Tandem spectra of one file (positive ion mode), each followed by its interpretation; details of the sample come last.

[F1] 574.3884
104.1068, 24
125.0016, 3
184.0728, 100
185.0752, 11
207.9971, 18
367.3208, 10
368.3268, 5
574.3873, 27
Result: [M+H]+ of LPC 22:3, C30H56NO7P (rule-based lipid annotation). RT 7.6 min.
Assigned peaks: 104.1068: C5H14NO+ | 367.3208: C23H43O3+ | 574.3873: precursor

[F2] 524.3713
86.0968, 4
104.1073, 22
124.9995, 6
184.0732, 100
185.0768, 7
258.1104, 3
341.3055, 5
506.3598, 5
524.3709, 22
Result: Fragments are those of a lysophosphatidylcholine. Mass fits LPC 18:0, C26H54NO7P, as [M+H]+. RT 7.7 min.
Assigned peaks: 104.1073: C5H14NO+ | 124.9995: C2H6O4P+ | 341.3055: C21H41O3+ | 506.3598: C26H53NO6P+ (loss of H2O) | 524.3709: precursor

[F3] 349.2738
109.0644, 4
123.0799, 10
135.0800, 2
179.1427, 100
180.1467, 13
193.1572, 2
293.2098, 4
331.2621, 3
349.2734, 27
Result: Composition C22H37O3+; not identified further. RT 7.7 min.
Assigned peaks: 109.0644: C7H9O+ | 123.0799: C8H11O+ | 179.1427: C12H19O+ | 349.2734: precursor

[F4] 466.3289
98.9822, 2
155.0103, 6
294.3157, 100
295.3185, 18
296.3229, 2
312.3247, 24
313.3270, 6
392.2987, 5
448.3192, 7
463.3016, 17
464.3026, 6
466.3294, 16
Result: C23H49NO6P+; most likely C23H48NO6P as [M+H]+. No structure assigned. Class: Glycerophospholipids. RT 7.7 min.
Assigned peaks: 155.0103: C3H8O5P+ | 294.3157: C20H40N+ | 448.3192: C23H47NO5P+ (loss of H2O) | 466.3294: precursor
Ranked candidates for C23H48NO6P [M+H]+: CCCCCCCCC=CCCCCCCCCNCCOP(=O)(O)OCC(O)CO (in silico) 0.09 | something else 0.91

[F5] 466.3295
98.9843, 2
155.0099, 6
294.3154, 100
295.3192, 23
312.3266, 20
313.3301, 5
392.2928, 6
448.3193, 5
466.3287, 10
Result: C23H49NO6P+; most likely C23H48NO6P as [M+H]+. No structure assigned. Class: Glycerophospholipids. RT 7.8 min.
Assigned peaks: 155.0099: C3H8O5P+ | 294.3154: C20H40N+ | 312.3266: C20H42NO+ | 392.2928: C20H43NO4P+ (loss of C3H6O2) | 448.3193: C23H47NO5P+ (loss of H2O) | 466.3287: precursor
Ranked candidates for C23H48NO6P [M+H]+: CCCCCCCCC=CCCCCCCCCNCCOP(=O)(O)OCC(O)CO (in silico) 0.09 | something else 0.91

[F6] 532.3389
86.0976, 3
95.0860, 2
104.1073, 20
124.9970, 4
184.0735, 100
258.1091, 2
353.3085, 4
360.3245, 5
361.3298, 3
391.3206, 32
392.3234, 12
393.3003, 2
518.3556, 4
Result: Tentative composition C27H51NO7P+. Class: Glycerophospholipids. RT 7.5 min.
Assigned peaks: 104.1073: C5H14NO+ | 391.3206: C25H43O3+

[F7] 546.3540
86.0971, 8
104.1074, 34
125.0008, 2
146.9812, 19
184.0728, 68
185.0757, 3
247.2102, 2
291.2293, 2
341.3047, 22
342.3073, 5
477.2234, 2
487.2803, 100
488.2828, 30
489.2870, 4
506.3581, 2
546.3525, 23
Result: Level 3: C26H54NO7P | [M+Na]+ | LPC 18:0 or isomer. The spectrum gives chain length, not branching or attachment site. Compound class: lysophosphatidylcholine. RT 7.7 min.
Assigned peaks: 104.1074: C5H14NO+ | 146.9812: C2H5NaO4P+ | 341.3047: C21H41O3+ | 487.2803: C23H45NaO7P+ (loss of C3H9N) | 546.3525: precursor

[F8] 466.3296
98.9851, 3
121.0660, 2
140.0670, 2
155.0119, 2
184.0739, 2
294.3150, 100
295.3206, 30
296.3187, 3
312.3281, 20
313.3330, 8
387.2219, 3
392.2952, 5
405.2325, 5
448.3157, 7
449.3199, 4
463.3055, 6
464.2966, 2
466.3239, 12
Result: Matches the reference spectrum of LPE O-18:1: C23H48NO6P, ion [M+H]+. RT 7.7 min.
Assigned peaks: 294.3150: C20H40N+ | 466.3239: precursor

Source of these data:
Source given for the study: food metagenome
MS platform: maXis
Method: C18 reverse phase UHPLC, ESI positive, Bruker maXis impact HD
Material: Snails_cooked_NS_as_to_cooking_method
Setting: solid material, frozen
Extract: ethanol-water (19:1)
Data set: GFOP - Food - Beverage - Data set 1
Tags: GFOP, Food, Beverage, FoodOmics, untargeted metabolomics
